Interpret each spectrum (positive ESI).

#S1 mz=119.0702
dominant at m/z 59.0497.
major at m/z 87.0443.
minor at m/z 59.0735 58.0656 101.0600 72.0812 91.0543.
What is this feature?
Composition C5H11O3+; not identified further. Estimated probability 1.00. RT = 2.7 min.
Peak formulas, by exact mass: 101.0600 C5H9O2+ (H2O lost) | 87.0443 C4H7O2+ (CH4O lost) | 59.0497 C3H7O+ (C2H4O2 lost)

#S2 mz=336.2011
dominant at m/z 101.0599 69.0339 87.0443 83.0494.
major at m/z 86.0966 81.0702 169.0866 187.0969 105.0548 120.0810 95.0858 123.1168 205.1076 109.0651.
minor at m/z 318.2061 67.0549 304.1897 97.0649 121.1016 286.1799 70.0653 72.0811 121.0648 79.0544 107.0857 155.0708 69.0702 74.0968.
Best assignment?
Composition C15H30NO7+; not identified further. Estimated probability 1.00. RT = 2.5 min.
Peak formulas, by exact mass: 205.1076 C9H17O5+ (C6H13NO2 lost) | 187.0969 C9H15O4+ (C6H15NO3 lost) | 169.0866 C9H13O3+ (C6H17NO4 lost) | 155.0708 C8H11O3+ (C7H19NO4 lost) | 123.1168 C9H15+ | 121.1016 C9H13+ | 121.0648 C8H9O+ | 109.0651 C7H9O+ | 107.0857 C8H11+ | 105.0548 C4H9O3+ | 101.0599 C5H9O2+ | 97.0649 C6H9O+ | 95.0858 C7H11+ | 87.0443 C4H7O2+ | 83.0494 C5H7O+ | 81.0702 C6H9+ | 79.0544 C6H7+ | 69.0702 C5H9+ | 69.0339 C4H5O+ | 67.0549 C5H7+

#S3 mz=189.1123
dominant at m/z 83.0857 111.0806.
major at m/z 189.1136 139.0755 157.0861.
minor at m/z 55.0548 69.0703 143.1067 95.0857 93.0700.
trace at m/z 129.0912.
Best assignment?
Composition C9H17O4+; not identified further. Estimated probability 1.00. RT = 2.6 min.
Peak formulas, by exact mass: 189.1136 precursor | 157.0861 C8H13O3+ (CH4O lost) | 143.1067 C8H15O2+ (CH2O2 lost) | 139.0755 C8H11O2+ (CH6O2 lost) | 129.0912 C7H13O2+ (C2H4O2 lost) | 111.0806 C7H11O+ (C2H6O3 lost) | 95.0857 C7H11+ (C2H6O4 lost) | 93.0700 C7H9+ (C2H8O4 lost) | 83.0857 C6H11+ (C3H6O4 lost) | 69.0703 C5H9+ (C4H8O4 lost) | 55.0548 C4H7+ (C5H10O4 lost)

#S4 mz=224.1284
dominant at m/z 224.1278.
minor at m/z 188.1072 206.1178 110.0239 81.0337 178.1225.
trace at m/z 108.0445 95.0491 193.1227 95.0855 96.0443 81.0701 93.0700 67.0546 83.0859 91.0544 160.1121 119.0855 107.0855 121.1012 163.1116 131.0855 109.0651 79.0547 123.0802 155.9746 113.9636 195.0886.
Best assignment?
Composition C12H18NO3+; not identified further. Estimated probability 0.98. RT = 2.6 min.
Peak formulas, by exact mass: 224.1278 precursor | 206.1178 C12H16NO2+ (H2O lost) | 195.0886 C10H13NO3+• | 188.1072 C12H14NO+ (2 H2O lost) | 178.1225 C11H16NO+ (CH2O2 lost) | 163.1116 C11H15O+ (CH3NO2 lost) | 160.1121 C11H14N+ (CH2O2 + H2O lost) | 131.0855 C10H11+ (C2H7NO3 lost) | 123.0802 C8H11O+ (C4H7NO2 lost) | 121.1012 C9H13+ (C3H5NO3 lost) | 119.0855 C9H11+ (C3H7NO3 lost) | 110.0239 C5H4NO2+ (C7H14O lost) | 109.0651 C7H9O+ (C5H9NO2 lost) | 108.0445 C6H6NO+ (C6H12O2 lost) | 107.0855 C8H11+ (C4H7NO3 lost) | 96.0443 C5H6NO+ (C7H12O2 lost) | 95.0855 C7H11+ (C5H7NO3 lost) | 95.0491 C6H7O+ (C6H11NO2 lost) | 93.0700 C7H9+ (C5H9NO3 lost) | 91.0544 C7H7+ (C5H11NO3 lost) | 83.0859 C6H11+ (C6H7NO3 lost) | 81.0701 C6H9+ (C6H9NO3 lost) | 81.0337 C5H5O+ (C7H13NO2 lost) | 79.0547 C6H7+ (C6H11NO3 lost) | 67.0546 C5H7+ (C7H11NO3 lost)

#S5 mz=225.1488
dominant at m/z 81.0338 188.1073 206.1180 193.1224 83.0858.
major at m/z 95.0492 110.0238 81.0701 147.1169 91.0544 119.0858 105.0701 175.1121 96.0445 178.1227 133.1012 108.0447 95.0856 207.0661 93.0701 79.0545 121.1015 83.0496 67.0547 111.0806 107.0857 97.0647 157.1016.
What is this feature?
Composition C13H21O3+; not identified further. Estimated probability 1.00. RT = 2.6 min.
Structure candidates for C13H20O3 [M+H]+, most likely first: Methyl jasmonate, CCC=CCC1C(=O)CCC1CC(=O)OC: 26% | not listed: 74%
Peak formulas, by exact mass: 193.1224 C12H17O2+ (CH4O lost) | 175.1121 C12H15O+ (CH6O2 lost) | 157.1016 C12H13+ (CH8O3 lost) | 147.1169 C11H15+ (C2H6O3 lost) | 133.1012 C10H13+ (C3H8O3 lost) | 121.1015 C9H13+ (C4H8O3 lost) | 119.0858 C9H11+ (C4H10O3 lost) | 111.0806 C7H11O+ (C6H10O2 lost) | 107.0857 C8H11+ (C5H10O3 lost) | 105.0701 C8H9+ (C5H12O3 lost) | 97.0647 C6H9O+ (C7H12O2 lost) | 95.0856 C7H11+ (C6H10O3 lost) | 95.0492 C6H7O+ (C7H14O2 lost) | 93.0701 C7H9+ (C6H12O3 lost) | 91.0544 C7H7+ (C6H14O3 lost) | 83.0858 C6H11+ (C7H10O3 lost) | 83.0496 C5H7O+ (C8H14O2 lost) | 81.0701 C6H9+ (C7H12O3 lost) | 81.0338 C5H5O+ (C8H16O2 lost) | 79.0545 C6H7+ (C7H14O3 lost) | 67.0547 C5H7+ (C8H14O3 lost)

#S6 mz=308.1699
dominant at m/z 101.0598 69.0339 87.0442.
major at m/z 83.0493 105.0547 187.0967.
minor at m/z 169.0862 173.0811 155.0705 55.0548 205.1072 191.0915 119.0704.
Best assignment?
C13H26NO7+; most likely C13H22O7 as [M+NH4]+. No structure assigned. Estimated probability 0.96. RT = 2.5 min.
Structure candidates for C13H22O7 [M+NH4]+, most likely first: COC(=O)CC(C)OC(=O)CC(C)OC(=O)CC(C)O: 12% | 3-[3-(4-hydroxybutanoyloxy)pentanoyloxy]butanoic acid, CCC(CC(=O)OC(C)CC(=O)O)OC(=O)CCCO: 4% | not listed: 84%
Peak formulas, by exact mass: 205.1072 C9H17O5+ (C4H9NO2 lost) | 191.0915 C8H15O5+ (C5H11NO2 lost) | 187.0967 C9H15O4+ (C4H11NO3 lost) | 173.0811 C8H13O4+ (C5H13NO3 lost) | 169.0862 C9H13O3+ (C4H13NO4 lost) | 155.0705 C8H11O3+ (C5H15NO4 lost) | 119.0704 C5H11O3+ (C8H15NO4 lost) | 105.0547 C4H9O3+ | 101.0598 C5H9O2+ | 87.0442 C4H7O2+ | 83.0493 C5H7O+ | 69.0339 C4H5O+ | 55.0548 C4H7+

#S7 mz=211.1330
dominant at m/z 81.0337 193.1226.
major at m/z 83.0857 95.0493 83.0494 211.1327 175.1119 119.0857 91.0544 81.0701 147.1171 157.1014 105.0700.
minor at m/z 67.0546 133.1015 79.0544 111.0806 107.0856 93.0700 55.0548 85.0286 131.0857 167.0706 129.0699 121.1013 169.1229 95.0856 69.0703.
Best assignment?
Composition C12H19O3+; not identified further. Estimated probability 1.00. RT = 2.4 min.
Peak formulas, by exact mass: 211.1327 precursor | 193.1226 C12H17O2+ (H2O lost) | 175.1119 C12H15O+ (2 H2O lost) | 169.1229 C10H17O2+ (C2H2O lost) | 167.0706 C9H11O3+ (C3H8 lost) | 157.1014 C12H13+ (3 H2O lost) | 147.1171 C11H15+ (CH2O2 + H2O lost) | 133.1015 C10H13+ (C2H6O3 lost) | 131.0857 C10H11+ (C2H8O3 lost) | 129.0699 C10H9+ (C2H10O3 lost) | 121.1013 C9H13+ (C3H6O3 lost) | 119.0857 C9H11+ (C3H8O3 lost) | 111.0806 C7H11O+ (C5H8O2 lost) | 107.0856 C8H11+ (C4H8O3 lost) | 105.0700 C8H9+ (C4H10O3 lost) | 95.0856 C7H11+ (C5H8O3 lost) | 95.0493 C6H7O+ (C6H12O2 lost) | 93.0700 C7H9+ (C5H10O3 lost) | 91.0544 C7H7+ (C5H12O3 lost) | 85.0286 C4H5O2+ (C8H14O lost) | 83.0857 C6H11+ (C6H8O3 lost) | 83.0494 C5H7O+ (C7H12O2 lost) | 81.0701 C6H9+ (C6H10O3 lost) | 81.0337 C5H5O+ (C7H14O2 lost) | 79.0544 C6H7+ (C6H12O3 lost) | 69.0703 C5H9+ (C7H10O3 lost) | 67.0546 C5H7+ (C7H12O3 lost) | 55.0548 C4H7+ (C8H12O3 lost)

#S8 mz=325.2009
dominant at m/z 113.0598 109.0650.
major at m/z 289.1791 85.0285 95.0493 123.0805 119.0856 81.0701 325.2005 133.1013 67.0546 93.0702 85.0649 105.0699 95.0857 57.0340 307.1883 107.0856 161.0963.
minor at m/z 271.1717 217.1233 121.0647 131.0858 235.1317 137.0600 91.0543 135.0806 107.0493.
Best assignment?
Formula only (level 4): ion C18H29O5+; adduct uncertain. RT = 2.6 min.
Peak formulas, by exact mass: 325.2005 precursor | 289.1791 C18H25O3+ (2 H2O lost) | 235.1317 C14H19O3+ (C4H10O2 lost) | 161.0963 C11H13O+ (C7H16O4 lost) | 137.0600 C8H9O2+ (C10H20O3 lost) | 135.0806 C9H11O+ (C9H18O4 lost) | 133.1013 C10H13+ (C8H16O5 lost) | 131.0858 C10H11+ (C8H18O5 lost) | 123.0805 C8H11O+ | 121.0647 C8H9O+ | 119.0856 C9H11+ | 113.0598 C6H9O2+ | 109.0650 C7H9O+ | 107.0856 C8H11+ | 107.0493 C7H7O+ | 105.0699 C8H9+ | 95.0857 C7H11+ | 95.0493 C6H7O+ | 93.0702 C7H9+ | 91.0543 C7H7+ | 85.0649 C5H9O+ | 85.0285 C4H5O2+ | 81.0701 C6H9+ | 67.0546 C5H7+ | 57.0340 C3H5O+

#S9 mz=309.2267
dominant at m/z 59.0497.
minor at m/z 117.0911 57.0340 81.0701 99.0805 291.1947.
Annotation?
C15H33O6+; most likely C15H32O6 as [M+H]+. No structure assigned. Estimated probability 0.94. RT = 2.5 min.
Structure candidates for C15H32O6 [M+H]+, most likely first: PPG (5), CC(O)COC(C)COC(C)COC(C)COC(C)CO: 28% | CC(O)COCC(C)OC(C)COCC(C)OC(C)CO: 8% | CC(O)COC(C)COCC(C)OCC(C)OCC(C)O: 4% | OCCCOCCCOCCCOCCCOCCCO: 3% | not listed: 57%
Peak formulas, by exact mass: 117.0911 C6H13O2+ (C9H20O4 lost) | 99.0805 C6H11O+ | 81.0701 C6H9+ | 59.0497 C3H7O+ | 57.0340 C3H5O+

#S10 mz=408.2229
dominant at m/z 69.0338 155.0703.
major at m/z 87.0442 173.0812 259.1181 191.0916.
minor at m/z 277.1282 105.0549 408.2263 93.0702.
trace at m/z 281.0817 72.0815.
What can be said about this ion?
C18H34NO9+; most likely C18H30O9 as [M+NH4]+. No structure assigned. Likely class: Carboxylic acids and derivatives. Estimated probability 0.93. RT = 2.7 min.
Structure candidates for C18H30O9 [M+NH4]+, most likely first: CCOC(=O)CC(C)OC(=O)CC(C)OC(=O)CC(C)OC(=O)CC(C)O (in silico): 21% | not listed: 79%
Peak formulas, by exact mass: 408.2263 precursor | 277.1282 C12H21O7+ (C6H13NO2 lost) | 259.1181 C12H19O6+ (C6H15NO3 lost) | 191.0916 C8H15O5+ | 173.0812 C8H13O4+ | 155.0703 C8H11O3+ | 105.0549 C4H9O3+ | 93.0702 C7H9+ | 87.0442 C4H7O2+ | 69.0338 C4H5O+

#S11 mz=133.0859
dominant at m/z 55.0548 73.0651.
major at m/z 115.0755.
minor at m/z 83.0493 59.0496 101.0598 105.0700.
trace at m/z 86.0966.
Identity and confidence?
Composition C6H13O3+; not identified further. Estimated probability 1.00. RT = 2.4 min.
Peak formulas, by exact mass: 115.0755 C6H11O2+ (H2O lost) | 101.0598 C5H9O2+ (CH4O lost) | 83.0493 C5H7O+ (CH6O2 lost) | 73.0651 C4H9O+ (C2H4O2 lost) | 59.0496 C3H7O+ (C3H6O2 lost) | 55.0548 C4H7+ (C2H6O3 lost)

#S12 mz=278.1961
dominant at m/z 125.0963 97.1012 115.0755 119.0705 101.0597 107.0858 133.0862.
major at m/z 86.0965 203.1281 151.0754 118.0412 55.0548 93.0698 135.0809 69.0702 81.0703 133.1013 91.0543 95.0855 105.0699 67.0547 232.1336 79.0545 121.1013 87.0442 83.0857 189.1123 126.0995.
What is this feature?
Composition C13H28NO5+; not identified further. Estimated probability 0.94. RT = 2.7 min.
Peak formulas, by exact mass: 203.1281 C10H19O4+ (C3H9NO lost) | 189.1123 C9H17O4+ (C4H11NO lost) | 151.0754 C9H11O2+ (C4H17NO3 lost) | 135.0809 C9H11O+ (C4H17NO4 lost) | 133.1013 C10H13+ (C3H15NO5 lost) | 133.0862 C6H13O3+ (C7H15NO2 lost) | 125.0963 C8H13O+ (C5H15NO4 lost) | 121.1013 C9H13+ (C4H15NO5 lost) | 119.0705 C5H11O3+ (C8H17NO2 lost) | 118.0412 C8H6O+• | 115.0755 C6H11O2+ (C7H17NO3 lost) | 107.0858 C8H11+ (C5H17NO5 lost) | 105.0699 C8H9+ (C5H19NO5 lost) | 101.0597 C5H9O2+ (C8H19NO3 lost) | 97.1012 C7H13+ (C6H15NO5 lost) | 95.0855 C7H11+ (C6H17NO5 lost) | 93.0698 C7H9+ (C6H19NO5 lost) | 91.0543 C7H7+ (C6H21NO5 lost) | 87.0442 C4H7O2+ (C9H21NO3 lost) | 83.0857 C6H11+ (C7H17NO5 lost) | 81.0703 C6H9+ (C7H19NO5 lost) | 79.0545 C6H7+ (C7H21NO5 lost) | 69.0702 C5H9+ | 67.0547 C5H7+ | 55.0548 C4H7+

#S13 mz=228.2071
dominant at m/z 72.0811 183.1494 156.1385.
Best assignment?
Composition C12H26N3O+; not identified further. Estimated probability 0.92. RT = 2.5 min.
Peak formulas, by exact mass: 183.1494 C10H19N2O+ (C2H7N lost) | 156.1385 C9H18NO+ (C3H8N2 lost) | 72.0811 C4H10N+ (C8H16N2O lost)

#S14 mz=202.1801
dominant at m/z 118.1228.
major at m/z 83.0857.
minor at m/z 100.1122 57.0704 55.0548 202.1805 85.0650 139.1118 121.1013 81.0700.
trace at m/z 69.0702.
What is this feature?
Composition C11H24NO2+; not identified further. Likely class: Fatty Acyls. Estimated probability 1.00. RT = 2.6 min.
Peak formulas, by exact mass: 202.1805 precursor | 139.1118 C9H15O+ (C2H9NO lost) | 121.1013 C9H13+ (C2H11NO2 lost) | 118.1228 C6H16NO+ (C5H8O lost) | 100.1122 C6H14N+ (C5H10O2 lost) | 85.0650 C5H9O+ (C6H15NO lost) | 83.0857 C6H11+ (C5H13NO2 lost) | 81.0700 C6H9+ (C5H15NO2 lost) | 69.0702 C5H9+ (C6H15NO2 lost) | 57.0704 C4H9+ (C7H15NO2 lost) | 55.0548 C4H7+ (C7H17NO2 lost)

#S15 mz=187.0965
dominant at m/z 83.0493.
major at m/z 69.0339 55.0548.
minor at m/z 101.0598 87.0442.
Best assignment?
Composition C9H15O4+; not identified further. Estimated probability 1.00. RT = 2.4 min.
Peak formulas, by exact mass: 101.0598 C5H9O2+ (C4H6O2 lost) | 87.0442 C4H7O2+ (C5H8O2 lost) | 83.0493 C5H7O+ (C4H8O3 lost) | 69.0339 C4H5O+ (C5H10O3 lost) | 55.0548 C4H7+ (C5H8O4 lost)

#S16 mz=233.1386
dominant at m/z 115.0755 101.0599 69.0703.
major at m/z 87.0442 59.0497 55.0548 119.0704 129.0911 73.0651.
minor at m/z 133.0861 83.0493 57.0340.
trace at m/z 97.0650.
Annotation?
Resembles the [M+H]+ spectrum of Ethylene glycol diglycidyl ether (C(COCC1CO1)OCC1CO1, m/z 175.0965); the precursor differs by +C3H6O. (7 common, 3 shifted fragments) Likely C11H20O5, observed as [M+H]+. The scaffold is a hypothesis. RT = 2.7 min.
Peak formulas, by exact mass: 133.0861 C6H13O3+ (C5H8O2 lost) | 129.0911 C7H13O2+ (C4H8O3 lost) | 119.0704 C5H11O3+ (C6H10O2 lost) | 115.0755 C6H11O2+ (C5H10O3 lost) | 101.0599 C5H9O2+ (C6H12O3 lost) | 87.0442 C4H7O2+ (C7H14O3 lost) | 83.0493 C5H7O+ (C6H14O4 lost) | 73.0651 C4H9O+ (C7H12O4 lost) | 59.0497 C3H7O+ (C8H14O4 lost) | 57.0340 C3H5O+ (C8H16O4 lost) | 55.0548 C4H7+ (C7H14O5 lost)

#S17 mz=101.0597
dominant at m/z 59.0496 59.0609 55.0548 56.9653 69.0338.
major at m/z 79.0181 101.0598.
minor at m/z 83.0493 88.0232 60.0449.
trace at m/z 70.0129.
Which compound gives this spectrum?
C5H9O2+; most likely C5H8O2 as [M+H]+. No structure assigned. Estimated probability 0.91. RT = 2.4 min.
Structure candidates for C5H8O2 [M+H]+, most likely first: Acetylacetone, CC(=O)CC(C)=O: 11% | Gamma-Valerolactone, CC1CCC(=O)O1: 4% | 3,3-Dimethylacrylic acid, CC(C)=CC(=O)O: 4% | Glutaraldehyde, O=CCCCC=O: 4% | Tiglic acid, CC=C(C)C(=O)O: 3% | not listed: 74%
Peak formulas, by exact mass: 101.0598 precursor | 83.0493 C5H7O+ (H2O lost) | 69.0338 C4H5O+ (CH4O lost) | 59.0496 C3H7O+ (C2H2O lost) | 55.0548 C4H7+ (CH2O2 lost)

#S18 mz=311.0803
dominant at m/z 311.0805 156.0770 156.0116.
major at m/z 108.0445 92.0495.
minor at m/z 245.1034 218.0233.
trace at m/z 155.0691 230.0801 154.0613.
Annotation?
Putatively Sulfadimethoxine (C12H14N4O4S, [M+H]+): COc1cc(NS(=O)(=O)c2ccc(N)cc2)nc(OC)n1 Ambiguous: Sulfadoxine (COc1ncnc(NS(=O)(=O)c2ccc(N)cc2)c1OC) fits too. Class: Benzenoids > Benzene and substituted derivatives. RT = 2.6 min.
Peak formulas, by exact mass: 311.0805 precursor | 245.1034 C12H13N4O2+ (H2O2S lost) | 218.0233 C6H8N3O4S+ (C6H7N lost) | 156.0770 C6H10N3O2+ (C6H5NO2S lost) | 156.0116 C6H6NO2S+ (C6H9N3O2 lost) | 154.0613 C6H8N3O2+ (C6H7NO2S lost) | 108.0445 C6H6NO+ | 92.0495 C6H6N+

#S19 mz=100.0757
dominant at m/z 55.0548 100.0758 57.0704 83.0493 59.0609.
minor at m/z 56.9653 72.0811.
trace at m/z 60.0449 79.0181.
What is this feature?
Composition C5H10NO+; not identified further. Estimated probability 1.00. RT = 2.5 min.
Peak formulas, by exact mass: 100.0758 precursor | 83.0493 C5H7O+ (NH3 lost) | 72.0811 C4H10N+ (CO lost) | 60.0449 C2H6NO+ (C3H4 lost) | 57.0704 C4H9+ (HNCO lost) | 55.0548 C4H7+ (CH3NO lost)

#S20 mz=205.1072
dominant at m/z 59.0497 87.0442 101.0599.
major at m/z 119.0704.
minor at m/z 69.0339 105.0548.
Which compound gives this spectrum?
Composition C9H17O5+; not identified further. Estimated probability 1.00. RT = 2.6 min.
Peak formulas, by exact mass: 119.0704 C5H11O3+ (C4H6O2 lost) | 105.0548 C4H9O3+ (C5H8O2 lost) | 101.0599 C5H9O2+ (C4H8O3 lost) | 87.0442 C4H7O2+ (C5H10O3 lost) | 69.0339 C4H5O+ (C5H12O4 lost) | 59.0497 C3H7O+ (C6H10O4 lost)

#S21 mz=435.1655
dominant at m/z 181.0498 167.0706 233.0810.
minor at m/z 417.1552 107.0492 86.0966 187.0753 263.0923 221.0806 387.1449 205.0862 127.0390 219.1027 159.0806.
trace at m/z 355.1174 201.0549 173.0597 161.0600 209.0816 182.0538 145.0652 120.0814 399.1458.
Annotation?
C22H27O9+; most likely C22H26O9 as [M+H]+. No structure assigned. Likely class: Furanoid lignans. Estimated probability 0.96. RT = 2.5 min.
Structure candidates for C22H26O9 [M+H]+, most likely first: Ciwujiatone, COc1cc(C(=O)C2COC(c3cc(OC)c(O)c(OC)c3)C2CO)cc(OC)c1O: 45% | COc1cc(C2OCC3C2COC3(O)c2cc(OC)c(O)c(OC)c2)cc(OC)c1O (in silico): 3% | not listed: 52%
Peak formulas, by exact mass: 417.1552 C22H25O8+ (H2O lost) | 399.1458 C22H23O7+ (2 H2O lost) | 387.1449 C21H23O7+ (CH4O2 lost) | 355.1174 C20H19O6+ (C2H8O3 lost) | 263.0923 C14H15O5+ (C8H12O4 lost) | 233.0810 C13H13O4+ | 221.0806 C12H13O4+ | 219.1027 C13H15O3+ | 209.0816 C11H13O4+ | 205.0862 C12H13O3+ | 201.0549 C12H9O3+ | 187.0753 C12H11O2+ | 181.0498 C9H9O4+ | 173.0597 C11H9O2+ | 167.0706 C9H11O3+ | 161.0600 C10H9O2+ | 159.0806 C11H11O+ | 145.0652 C10H9O+ | 127.0390 C6H7O3+ | 107.0492 C7H7O+

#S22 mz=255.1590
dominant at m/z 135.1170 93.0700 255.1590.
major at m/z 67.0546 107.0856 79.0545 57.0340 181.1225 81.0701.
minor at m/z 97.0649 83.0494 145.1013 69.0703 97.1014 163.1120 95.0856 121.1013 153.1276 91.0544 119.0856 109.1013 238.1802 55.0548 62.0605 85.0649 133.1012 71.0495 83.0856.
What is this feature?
Composition C14H23O4+; not identified further. Estimated probability 0.99. RT = 2.7 min.
Peak formulas, by exact mass: 255.1590 precursor | 181.1225 C11H17O2+ (C3H6O2 lost) | 163.1120 C11H15O+ (C3H8O3 lost) | 153.1276 C10H17O+ (C4H6O3 lost) | 145.1013 C11H13+ (C3H10O4 lost) | 135.1170 C10H15+ (C4H8O4 lost) | 133.1012 C10H13+ (C4H10O4 lost) | 121.1013 C9H13+ (C5H10O4 lost) | 119.0856 C9H11+ (C5H12O4 lost) | 109.1013 C8H13+ (C6H10O4 lost) | 107.0856 C8H11+ (C6H12O4 lost) | 97.1014 C7H13+ (C7H10O4 lost) | 97.0649 C6H9O+ (C8H14O3 lost) | 95.0856 C7H11+ (C7H12O4 lost) | 93.0700 C7H9+ (C7H14O4 lost) | 91.0544 C7H7+ (C7H16O4 lost) | 85.0649 C5H9O+ (C9H14O3 lost) | 83.0856 C6H11+ (C8H12O4 lost) | 83.0494 C5H7O+ (C9H16O3 lost) | 81.0701 C6H9+ (C8H14O4 lost) | 79.0545 C6H7+ (C8H16O4 lost) | 71.0495 C4H7O+ (C10H16O3 lost) | 69.0703 C5H9+ (C9H14O4 lost) | 67.0546 C5H7+ (C9H16O4 lost) | 57.0340 C3H5O+ (C11H18O3 lost) | 55.0548 C4H7+

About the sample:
Source given for the study: environmental samples
Instrument: Q Exactive
Preparation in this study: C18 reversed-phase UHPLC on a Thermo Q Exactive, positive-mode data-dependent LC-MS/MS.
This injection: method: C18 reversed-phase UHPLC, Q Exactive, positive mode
Title: EMP 500 Metabolomics
Keywords: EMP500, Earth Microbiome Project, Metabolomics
